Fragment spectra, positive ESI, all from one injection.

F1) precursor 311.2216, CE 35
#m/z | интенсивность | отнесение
123.0801 | 100 | C8H11O+ (loss of C10H20O3)
95.0853 | 77 | C7H11+
81.0696 | 75 | C6H9+
97.0645 | 70 | C6H9O+
121.1010 | 65 | C9H13+ (loss of C9H18O4)
107.0853 | 64 | C8H11+
109.1010 | 58 | C8H13+
69.0696 | 58 | C5H9+
93.0696 | 57 | C7H9+
111.0437 | 42 | C6H7O2+
135.1165 | 41 | C10H15+ (loss of C8H16O4)
111.0801 | 39 | C7H11O+
149.1321 | 38 | C11H17+ (loss of C7H14O4)
133.1009 | 36 | C10H13+ (loss of C8H18O4)
119.0851 | 34 | C9H11+ (loss of C9H20O4)
67.0540 | 34 | C5H7+
83.0852 | 33 | C6H11+
137.0956 | 32 | C9H13O+ (loss of C9H18O3)
Interpretation: Ion formula C18H31O4+; adduct and structure open. RT = 12.6 min

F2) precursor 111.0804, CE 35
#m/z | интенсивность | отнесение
43.0177 | 100 | C2H3O+ (loss of C5H8)
55.0540 | 44 | C4H7+ (loss of C3H4O)
111.0802 | 22 | precursor
93.0696 | 12 | C7H9+ (loss of H2O)
95.0489 | 11 | C6H7O+ (loss of CH4)
41.0384 | 10 | C3H5+ (loss of C4H6O)
91.0540 | 10 | 
55.0177 | 7 | C3H3O+ (loss of C4H8)
81.0696 | 6 | C6H9+ (loss of CH2O)
42.0337 | 6 | 
79.0540 | 5 | C6H7+ (loss of CH4O)
69.0332 | 5 | C4H5O+ (loss of C3H6)
77.0383 | 5 | C6H5+ (loss of CH6O)
83.0852 | 4 | 
67.0540 | 4 | 
88.0041 | 3 | 
Interpretation: Ion C7H11O+, likely [M+H]+ of C7H10O; structure open. RT = 12.6 min

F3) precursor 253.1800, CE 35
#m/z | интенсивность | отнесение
95.0853 | 100 | C7H11+ (loss of C8H14O3)
81.0696 | 93 | C6H9+ (loss of C9H16O3)
75.0258 | 89 | 
109.1009 | 77 | C8H13+ (loss of C7H12O3)
109.0645 | 73 | C7H9O+ (loss of C8H16O2)
121.1009 | 73 | C9H13+ (loss of C6H12O3)
93.0696 | 72 | C7H9+ (loss of C8H16O3)
97.0645 | 71 | C6H9O+ (loss of C9H16O2)
119.0852 | 70 | C9H11+ (loss of C6H14O3)
123.0802 | 68 | C8H11O+ (loss of C7H14O2)
69.0697 | 67 | C5H9+ (loss of C10H16O3)
98.9839 | 62 | 
93.0364 | 62 | 
107.0852 | 60 | C8H11+ (loss of C7H14O3)
57.0333 | 49 | C3H5O+ (loss of C12H20O2)
83.0854 | 48 | C6H11+ (loss of C9H14O3)
79.0540 | 45 | C6H7+ (loss of C9H18O3)
137.0958 | 42 | C9H13O+ (loss of C6H12O2)
Interpretation: Ion C15H25O3+, likely [M+H]+ of C15H24O3; structure open. RT = 12.7 min.
Chance of each structure for C15H24O3 [M+H]+: CC(C=CC1(O)C(C)CC(=O)CC1(C)C)=CCO (6%); C=CC(C)=CC=CC1(C)CCC(C(C)(C)O)OO1 (4%); none of these (90%)

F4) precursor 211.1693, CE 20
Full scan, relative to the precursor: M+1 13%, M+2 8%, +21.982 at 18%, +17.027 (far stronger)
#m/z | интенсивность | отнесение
95.0853 | 100 | C7H11+ (loss of C6H12O2)
109.1009 | 67 | C8H13+ (loss of C5H10O2)
151.1115 | 55 | C10H15O+ (loss of C3H8O)
128.9505 | 50 | 
83.0853 | 50 | C6H11+ (loss of C7H12O2)
81.0697 | 43 | C6H9+ (loss of C7H14O2)
175.1479 | 36 | C13H19+ (loss of 2 H2O)
69.0696 | 35 | C5H9+ (loss of C8H14O2)
55.0541 | 32 | C4H7+ (loss of C9H16O2)
107.0853 | 28 | C8H11+ (loss of C5H12O2)
111.0802 | 27 | C7H11O+ (loss of C6H12O)
97.0645 | 27 | C6H9O+ (loss of C7H14O)
67.0540 | 25 | C5H7+ (loss of C8H16O2)
97.1009 | 22 | C7H13+ (loss of C6H10O2)
133.1008 | 21 | C10H13+ (loss of C3H10O2)
93.0696 | 21 | C7H9+ (loss of C6H14O2)
147.1166 | 21 | C11H15+ (loss of C2H8O2)
119.0853 | 21 | 
Interpretation: Ion formula C13H23O2+; adduct and structure open. RT = 12.8 min

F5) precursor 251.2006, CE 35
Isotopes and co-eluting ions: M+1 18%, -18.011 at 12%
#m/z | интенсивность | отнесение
95.0852 | 100 | C7H11+ (loss of C9H16O2)
81.0696 | 92 | C6H9+ (loss of C10H18O2)
93.0696 | 56 | C7H9+ (loss of C9H18O2)
67.0540 | 53 | C5H7+ (loss of C11H20O2)
109.1009 | 52 | C8H13+ (loss of C8H14O2)
69.0696 | 49 | C5H9+ (loss of C11H18O2)
107.0852 | 43 | C8H11+ (loss of C8H16O2)
79.0539 | 36 | C6H7+ (loss of C10H20O2)
55.0540 | 31 | C4H7+ (loss of C12H20O2)
97.0645 | 31 | C6H9O+ (loss of C10H18O)
121.1009 | 31 | C9H13+ (loss of C7H14O2)
57.0333 | 25 | C3H5O+ (loss of C13H22O)
123.0802 | 23 | C8H11O+ (loss of C8H16O)
119.0852 | 22 | C9H11+ (loss of C7H16O2)
83.0852 | 22 | C6H11+ (loss of C10H16O2)
135.1166 | 20 | C10H15+ (loss of C6H12O2)
105.0696 | 18 | C8H9+ (loss of C8H18O2)
91.0540 | 18 | C7H7+ (loss of C9H20O2)
Interpretation: Ion formula C16H27O2+; adduct and structure open. RT = 12.8 min

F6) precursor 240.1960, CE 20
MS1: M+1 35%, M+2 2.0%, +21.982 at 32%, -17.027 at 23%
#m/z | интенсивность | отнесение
95.0853 | 100 | C7H11+ (loss of C7H15NO2)
81.0696 | 57 | C6H9+ (loss of C8H17NO2)
121.1009 | 29 | C9H13+ (loss of C5H13NO2)
109.1009 | 29 | C8H13+ (loss of C6H13NO2)
67.0540 | 15 | C5H7+ (loss of C9H19NO2)
107.0852 | 13 | C8H11+ (loss of C6H15NO2)
83.0853 | 13 | C6H11+ (loss of C8H15NO2)
187.1478 | 12 | C14H19+ (loss of 2 H2O + NH3)
223.1690 | 11 | C14H23O2+ (loss of NH3)
177.1634 | 10 | C13H21+ (loss of CH5NO2)
135.1165 | 10 | C10H15+ (loss of C4H11NO2)
97.1009 | 8 | C7H13+ (loss of C7H13NO2)
75.0258 | 8 | 
93.0364 | 8 | 
93.0696 | 7 | C7H9+ (loss of C7H17NO2)
69.0696 | 6 | C5H9+ (loss of C9H17NO2)
123.0801 | 6 | C8H11O+ (loss of C6H15NO)
131.0852 | 6 | C10H11+ (loss of C4H15NO2)
Interpretation: Ion formula C14H26NO2+; adduct and structure open. RT = 12.9 min

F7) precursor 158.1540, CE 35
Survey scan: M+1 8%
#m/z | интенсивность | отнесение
46.0286 | 100 | CH4NO+ (loss of C8H16)
57.0697 | 90 | C4H9+ (loss of C5H11NO)
102.0911 | 71 | C5H12NO+ (loss of C4H8)
41.0384 | 31 | C3H5+ (loss of C6H15NO)
158.1537 | 13 | precursor
Interpretation: Ion C9H20NO+, likely [M+H]+ of C9H19NO; structure open. RT = 12.9 min

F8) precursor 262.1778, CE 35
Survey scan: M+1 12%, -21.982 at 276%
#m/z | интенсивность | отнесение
109.0645 | 100 | C7H9O+ (loss of C7H16NNaO)
99.0801 | 73 | C6H11O+ (loss of C8H14NNaO)
101.0596 | 68 | C5H9O2+ (loss of C9H16NNa)
113.0594 | 57 | C6H9O2+ (loss of C8H16NNa)
57.0334 | 51 | C3H5O+
169.0855 | 48 | 
81.0697 | 40 | C6H9+ (loss of C8H16NNaO2)
123.0800 | 36 | C8H11O+ (loss of C6H14NNaO)
121.1007 | 36 | C9H13+ (loss of C5H12NNaO2)
139.1121 | 36 | C9H15O+ (loss of C5H10NNaO)
93.0696 | 30 | C7H9+ (loss of C7H16NNaO2)
58.0649 | 30 | C3H8N+
73.0357 | 30 | 
95.0852 | 28 | C7H11+ (loss of C7H14NNaO2)
115.0749 | 28 | C6H11O2+ (loss of C8H14NNa)
Interpretation: Ion formula C14H25NNaO2+; adduct and structure open. Another ion of the same compound would help confirm this. RT = 12.9 min

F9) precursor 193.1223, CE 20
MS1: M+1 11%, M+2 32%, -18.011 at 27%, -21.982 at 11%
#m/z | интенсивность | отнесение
43.0177 | 100 | C2H3O+ (loss of C10H14O)
193.1219 | 76 | precursor
151.1113 | 62 | C10H15O+ (loss of C2H2O)
135.0799 | 38 | C9H11O+ (loss of C3H6O)
109.1008 | 36 | C8H13+ (loss of C4H4O2)
107.0852 | 36 | C8H11+ (loss of C4H6O2)
93.0697 | 34 | C7H9+ (loss of C5H8O2)
147.1164 | 34 | C11H15+ (loss of CH2O2)
123.0801 | 31 | C8H11O+ (loss of C4H6O)
133.1008 | 31 | C10H13+ (loss of C2H4O2)
175.1114 | 29 | C12H15O+ (loss of H2O)
119.0851 | 26 | C9H11+ (loss of C3H6O2)
59.0490 | 21 | C3H7O+ (loss of C9H10O)
123.1169 | 21 | C9H15+ (loss of C3H2O2)
109.0645 | 21 | C7H9O+ (loss of C5H8O)
135.1163 | 20 | C10H15+ (loss of C2H2O2)
137.0596 | 20 | C8H9O2+ (loss of C4H8)
97.0645 | 20 | C6H9O+ (loss of C6H8O)
Interpretation: Ion formula C12H17O2+; adduct and structure open. RT = 13.0 min

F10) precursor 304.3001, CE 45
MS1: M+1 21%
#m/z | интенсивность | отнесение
91.0539 | 100 | C7H7+
58.0649 | 32 | C3H8N+
212.2369 | 10 | C14H30N+ (loss of C7H8)
Interpretation: Benzododecinium, CCCCCCCCCCCC[N+](C)(C)Cc1ccccc1 or a close isomer (C21H38N, [M]+). RT = 13.0 min.
Chance of each structure for C21H38N [M]+: Benzododecinium, CCCCCCCCCCCC[N+](C)(C)Cc1ccccc1 (97%); none of these (3%)

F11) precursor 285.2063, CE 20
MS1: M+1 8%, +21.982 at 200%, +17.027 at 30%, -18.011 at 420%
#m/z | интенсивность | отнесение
267.1952 | 100 | C16H27O3+ (loss of H2O)
249.1846 | 51 | C16H25O2+ (loss of 2 H2O)
123.0802 | 35 | C8H11O+ (loss of C8H18O3)
97.0645 | 27 | C6H9O+ (loss of C10H20O3)
95.0853 | 26 | C7H11+ (loss of C9H18O4)
109.1010 | 22 | C8H13+ (loss of C8H16O4)
115.0751 | 18 | C6H11O2+ (loss of C10H18O2)
181.0835 | 18 | 
107.0853 | 17 | C8H11+ (loss of C8H18O4)
101.0593 | 16 | C5H9O2+ (loss of C11H20O2)
123.0414 | 15 | 
113.0595 | 13 | C6H9O2+ (loss of C10H20O2)
81.0698 | 13 | C6H9+
203.1789 | 12 | C15H23+ (loss of CH6O4)
197.0782 | 11 | 
139.0752 | 11 | C8H11O2+ (loss of C8H18O2)
123.1165 | 11 | C9H15+ (loss of C7H14O4)
165.1271 | 11 | C11H17O+ (loss of C5H12O3)
Interpretation: Ion formula C16H29O4+; adduct and structure open. RT = 13.1 min

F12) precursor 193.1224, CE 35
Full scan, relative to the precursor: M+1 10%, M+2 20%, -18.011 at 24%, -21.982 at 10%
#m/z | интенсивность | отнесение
57.0696 | 100 | C4H9+ (loss of C8H8O2)
43.0177 | 43 | C2H3O+ (loss of C10H14O)
109.0644 | 18 | C7H9O+ (loss of C5H8O)
137.0594 | 15 | C8H9O2+ (loss of C4H8)
81.0695 | 14 | C6H9+ (loss of C6H8O2)
41.0384 | 14 | C3H5+ (loss of C9H12O2)
107.0851 | 13 | C8H11+ (loss of C4H6O2)
119.0851 | 10 | C9H11+ (loss of C3H6O2)
105.0696 | 10 | C8H9+ (loss of C4H8O2)
91.0539 | 10 | C7H7+ (loss of C5H10O2)
109.1008 | 9 | C8H13+ (loss of C4H4O2)
93.0695 | 9 | C7H9+ (loss of C5H8O2)
151.1113 | 8 | C10H15O+ (loss of C2H2O)
95.0851 | 8 | C7H11+ (loss of C5H6O2)
123.0801 | 7 | C8H11O+ (loss of C4H6O)
135.0800 | 7 | C9H11O+ (loss of C3H6O)
133.1008 | 7 | C10H13+ (loss of C2H4O2)
55.0540 | 7 | C4H7+ (loss of C8H10O2)
Interpretation: Ion formula C12H17O2+; adduct and structure open. RT = 13.2 min

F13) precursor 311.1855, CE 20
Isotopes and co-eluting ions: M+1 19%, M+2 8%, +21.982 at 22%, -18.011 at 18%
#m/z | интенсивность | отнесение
237.1120 | 100 | C13H17O4+ (loss of C4H10O)
209.1170 | 29 | C12H17O3+ (loss of C5H10O2)
255.1225 | 26 | C13H19O5+ (loss of C4H8)
311.1845 | 10 | precursor
293.1745 | 7 | C17H25O4+ (loss of H2O)
57.0698 | 7 | C4H9+
123.0804 | 7 | C8H11O+ (loss of C9H16O4)
97.0647 | 3 | 
109.1010 | 3 | 
123.0415 | 3 | 
293.2111 | 3 | 
Interpretation: Ion C17H27O5+, likely [M+H]+ of C17H26O5; structure open. RT = 13.2 min

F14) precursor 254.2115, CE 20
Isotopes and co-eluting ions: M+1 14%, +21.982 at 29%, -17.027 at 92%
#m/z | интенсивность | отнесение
95.0853 | 100 | C7H11+ (loss of C8H17NO2)
109.1009 | 68 | C8H13+ (loss of C7H15NO2)
81.0697 | 52 | C6H9+ (loss of C9H19NO2)
121.1009 | 30 | C9H13+ (loss of C6H15NO2)
135.1165 | 23 | C10H15+ (loss of C5H13NO2)
67.0540 | 17 | C5H7+ (loss of C10H21NO2)
83.0853 | 14 | C6H11+ (loss of C9H17NO2)
123.1165 | 14 | C9H15+ (loss of C6H13NO2)
237.1845 | 14 | C15H25O2+ (loss of NH3)
191.1792 | 11 | C14H23+ (loss of CH5NO2)
97.1009 | 11 | C7H13+ (loss of C8H15NO2)
69.0697 | 10 | C5H9+ (loss of C10H19NO2)
107.0853 | 10 | C8H11+ (loss of C7H17NO2)
201.1634 | 10 | C15H21+ (loss of 2 H2O + NH3)
93.0696 | 9 | C7H9+ (loss of C8H19NO2)
119.0854 | 7 | C9H11+ (loss of C6H17NO2)
137.0960 | 6 | C9H13O+ (loss of C6H15NO)
55.0540 | 5 | C4H7+ (loss of C11H21NO2)
Interpretation: Ion formula C15H28NO2+; adduct and structure open. RT = 13.2 min

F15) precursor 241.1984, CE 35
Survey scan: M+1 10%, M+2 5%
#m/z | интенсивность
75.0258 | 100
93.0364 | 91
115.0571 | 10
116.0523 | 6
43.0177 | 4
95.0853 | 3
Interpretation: Not annotated. RT = 13.4 min

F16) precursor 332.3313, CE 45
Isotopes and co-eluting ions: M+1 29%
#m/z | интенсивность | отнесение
91.0540 | 100 | C7H7+
58.0649 | 34 | C3H8N+
240.2685 | 12 | C16H34N+ (loss of C7H8)
Interpretation: Ion formula C23H42N+; adduct and structure open. Likely class: Benzene and substituted derivatives. RT = 13.4 min

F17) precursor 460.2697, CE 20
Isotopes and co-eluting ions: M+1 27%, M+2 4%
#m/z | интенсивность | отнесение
119.0853 | 100 | C9H11+
135.0801 | 18 | C9H11O+
415.2112 | 13 | C24H31O6+ (loss of C2H7N)
281.1382 | 11 | C15H21O5+ (loss of C11H17NO)
120.0886 | 5 | 
Interpretation: Formula only (level 4): ion C26H38NO6+; adduct uncertain. RT = 13.5 min

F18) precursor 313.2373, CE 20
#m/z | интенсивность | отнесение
109.1009 | 100 | C8H13+
181.0833 | 71 | 
123.1166 | 48 | C9H15+ (loss of C9H18O4)
95.0852 | 38 | C7H11+
231.2106 | 33 | C17H27+ (loss of CH6O4)
149.1320 | 30 | C11H17+ (loss of C7H16O4)
83.0853 | 29 | C6H11+
183.0626 | 29 | 
97.0645 | 27 | C6H9O+
121.1009 | 27 | C9H13+ (loss of C9H20O4)
295.2268 | 27 | C18H31O3+ (loss of H2O)
125.0958 | 26 | C8H13O+ (loss of C10H20O3)
123.0801 | 22 | C8H11O+ (loss of C10H22O3)
151.1480 | 22 | C11H19+ (loss of C7H14O4)
123.0414 | 22 | 
115.0750 | 21 | C6H11O2+ (loss of C12H22O2)
195.0993 | 20 | 
97.1010 | 20 | C7H13+
Interpretation: Ion formula C18H33O4+; adduct and structure open. RT = 13.5 min

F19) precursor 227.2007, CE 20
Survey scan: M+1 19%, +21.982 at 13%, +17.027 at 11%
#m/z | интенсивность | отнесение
95.0853 | 100 | C7H11+ (loss of C7H16O2)
109.1010 | 84 | C8H13+ (loss of C6H14O2)
151.1480 | 82 | C11H19+ (loss of C3H8O2)
69.0697 | 67 | C5H9+ (loss of C9H18O2)
121.1010 | 67 | C9H13+ (loss of C5H14O2)
123.1166 | 49 | C9H15+ (loss of C5H12O2)
149.1324 | 45 | C11H17+ (loss of C3H10O2)
135.1166 | 45 | 
191.1793 | 41 | C14H23+ (loss of 2 H2O)
83.0853 | 34 | C6H11+ (loss of C8H16O2)
107.0854 | 32 | C8H11+ (loss of C6H16O2)
123.0802 | 29 | C8H11O+ (loss of C6H16O)
85.0646 | 26 | C5H9O+ (loss of C9H18O)
81.0696 | 24 | C6H9+ (loss of C8H18O2)
43.0177 | 21 | C2H3O+ (loss of C12H24O)
99.0803 | 19 | C6H11O+ (loss of C8H16O)
109.0646 | 15 | C7H9O+ (loss of C7H18O)
139.1115 | 13 | C9H15O+ (loss of C5H12O)
Interpretation: Ion C14H27O2+, likely [M+H]+ of C14H26O2; structure open. RT = 13.6 min

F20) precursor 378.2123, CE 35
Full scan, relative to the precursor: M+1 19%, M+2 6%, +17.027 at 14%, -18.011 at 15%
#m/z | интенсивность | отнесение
97.0646 | 100 | C6H9O+
123.0802 | 66 | C8H11O+
99.0439 | 57 | C5H7O2+
57.0333 | 43 | C3H5O+
111.0802 | 43 | C7H11O+
121.1007 | 35 | C9H13+
55.0540 | 35 | C4H7+
109.0647 | 34 | C7H9O+
109.1009 | 32 | C8H13+
101.0595 | 32 | C5H9O2+
115.0751 | 30 | C6H11O2+
85.0644 | 30 | C5H9O+
95.0854 | 29 | C7H11+
113.0596 | 28 | C6H9O2+
95.0489 | 26 | C6H7O+
137.0960 | 26 | C9H13O+
141.0910 | 23 | C8H13O2+
69.0699 | 23 | C5H9+
Interpretation: Ion C17H32NO8+, likely [M+NH4]+ of C17H28O8; structure open. RT = 13.7 min

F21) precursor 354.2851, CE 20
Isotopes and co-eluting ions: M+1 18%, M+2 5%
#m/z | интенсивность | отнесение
103.0751 | 100 | C5H11O2+
59.0490 | 5 | C3H7O+
87.0438 | 4 | 
163.1326 | 3 | 
119.0700 | 3 | 
Interpretation: Ion C17H40NO6+, likely [M+NH4]+ of C17H36O6; structure open. Likely class: Organooxygen compounds. RT = 13.8 min.
Chance of each structure for C17H36O6 [M+NH4]+: CCCCOCCOCCOCOCCOCCOCCCC (42%); none of these (58%)

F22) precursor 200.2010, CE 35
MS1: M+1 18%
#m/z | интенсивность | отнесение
130.1587 | 100 | C8H20N+ (loss of C4H6O)
88.0754 | 97 | C4H10NO+ (loss of C8H16)
144.1380 | 58 | C8H18NO+ (loss of C4H8)
57.0697 | 45 | C4H9+ (loss of C8H17NO)
43.0541 | 36 | C3H7+ (loss of C9H19NO)
200.2006 | 31 | precursor
74.0962 | 29 | C4H12N+ (loss of C8H14O)
55.9342 | 24 | 
41.0384 | 24 | C3H5+ (loss of C9H21NO)
70.0649 | 23 | C4H8N+ (loss of C8H18O)
71.0489 | 23 | C4H7O+ (loss of C8H19N)
114.9712 | 12 | 
96.9607 | 9 | 
117.9592 | 5 | 
76.9327 | 4 | 
90.9474 | 4 | 
135.9450 | 3 | 
128.1430 | 3 | 
Interpretation: Ion C12H26NO+, likely [M+H]+ of C12H25NO; structure open. RT = 13.8 min.
Chance of each structure for C12H25NO [M+H]+: N,N-dibutylbutanamide, CCCCN(CCCC)C(=O)CCC (47%); none of these (53%)

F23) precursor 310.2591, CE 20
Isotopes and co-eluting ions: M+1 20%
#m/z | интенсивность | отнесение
103.0751 | 100 | C5H11O2+
59.0490 | 21 | C3H7O+
131.1064 | 12 | C7H15O2+ (loss of C8H21NO3)
87.0438 | 4 | C4H7O2+
119.0700 | 4 | 
Interpretation: Ion C15H36NO5+, likely [M+NH4]+ of C15H32O5; structure open. RT = 13.9 min.
Chance of each structure for C15H32O5 [M+NH4]+: CCCCOCCOCCOCOCCOCCCC (in silico) (19%); none of these (81%)

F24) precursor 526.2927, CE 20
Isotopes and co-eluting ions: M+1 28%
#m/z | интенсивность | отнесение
385.2730 | 100 | C25H37O3+ (loss of C2H8NO4P)
386.2763 | 13 | 
Interpretation: Ion formula C27H45NO7P+; adduct and structure open. Likely class: Glycerophospholipids. RT = 14.0 min

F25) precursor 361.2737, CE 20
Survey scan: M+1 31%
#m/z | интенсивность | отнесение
203.1790 | 100 | C15H23+ (loss of C8H14O3)
361.2730 | 95 | precursor
119.0852 | 94 | C9H11+
95.0852 | 86 | C7H11+
133.1008 | 77 | C10H13+
129.0542 | 74 | C6H9O3+
121.1008 | 70 | C9H13+
81.0696 | 70 | C6H9+
97.0645 | 67 | C6H9O+
91.0539 | 66 | C7H7+
107.0852 | 61 | C8H11+
109.1009 | 57 | C8H13+
93.0696 | 57 | C7H9+
67.0540 | 55 | C5H7+
105.0695 | 45 | C8H9+
123.0802 | 45 | C8H11O+
131.0852 | 42 | C10H11+
171.1165 | 39 | C13H15+ (loss of C10H22O3)
Interpretation: Ion formula C23H37O3+; adduct and structure open. RT = 14.1 min

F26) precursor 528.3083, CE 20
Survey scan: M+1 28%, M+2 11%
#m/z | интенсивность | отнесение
387.2887 | 100 | C25H39O3+ (loss of C2H8NO4P)
388.2921 | 14 | 
Interpretation: Ion formula C27H47NO7P+; adduct and structure open. Likely class: Glycerophospholipids. RT = 14.2 min

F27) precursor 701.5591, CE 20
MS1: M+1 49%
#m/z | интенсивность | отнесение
184.0731 | 100 | C5H15NO4P+
701.5599 | 4 | precursor
Interpretation: Ion C39H78N2O6P+, likely [M+H]+ of C39H77N2O6P; structure open. RT = 14.5 min

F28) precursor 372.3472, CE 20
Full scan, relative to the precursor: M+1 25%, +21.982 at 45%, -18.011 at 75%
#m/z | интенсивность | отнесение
97.1009 | 100 | C7H13+
83.0853 | 67 | C6H11+
111.1165 | 62 | C8H15+
354.3364 | 49 | C22H44NO2+ (loss of H2O)
319.2993 | 49 | C22H39O+ (loss of 2 H2O + NH3)
69.0696 | 40 | C5H9+
109.1009 | 40 | C8H13+
355.3198 | 37 | C22H43O3+ (loss of NH3)
95.0853 | 35 | C7H11+
125.1322 | 34 | C9H17+
57.0697 | 27 | C4H9+
336.3261 | 25 | C22H42NO+ (loss of 2 H2O)
81.0697 | 23 | C6H9+
123.1165 | 22 | C9H15+
151.1478 | 21 | C11H19+
123.0802 | 19 | C8H11O+
121.1009 | 18 | C9H13+
71.0853 | 18 | C5H11+
Interpretation: Ion formula C22H46NO3+; adduct and structure open. RT = 14.5 min

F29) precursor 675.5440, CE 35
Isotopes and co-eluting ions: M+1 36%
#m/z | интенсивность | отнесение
184.0731 | 100 | C5H15NO4P+
86.0962 | 5 | C5H12N+
Interpretation: Ion C37H76N2O6P+, likely [M+H]+ of C37H75N2O6P; structure open. RT = 14.5 min

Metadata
Source: Homo sapiens
Mass spectrometer: Thermo Orbitrap Fusion Lumos Tribrid
Method: reversed-phase positive mode
Health: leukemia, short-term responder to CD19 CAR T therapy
Material: CAR-T cells
Treatment: untreated control
This injection: outcome: Short term responders
Study: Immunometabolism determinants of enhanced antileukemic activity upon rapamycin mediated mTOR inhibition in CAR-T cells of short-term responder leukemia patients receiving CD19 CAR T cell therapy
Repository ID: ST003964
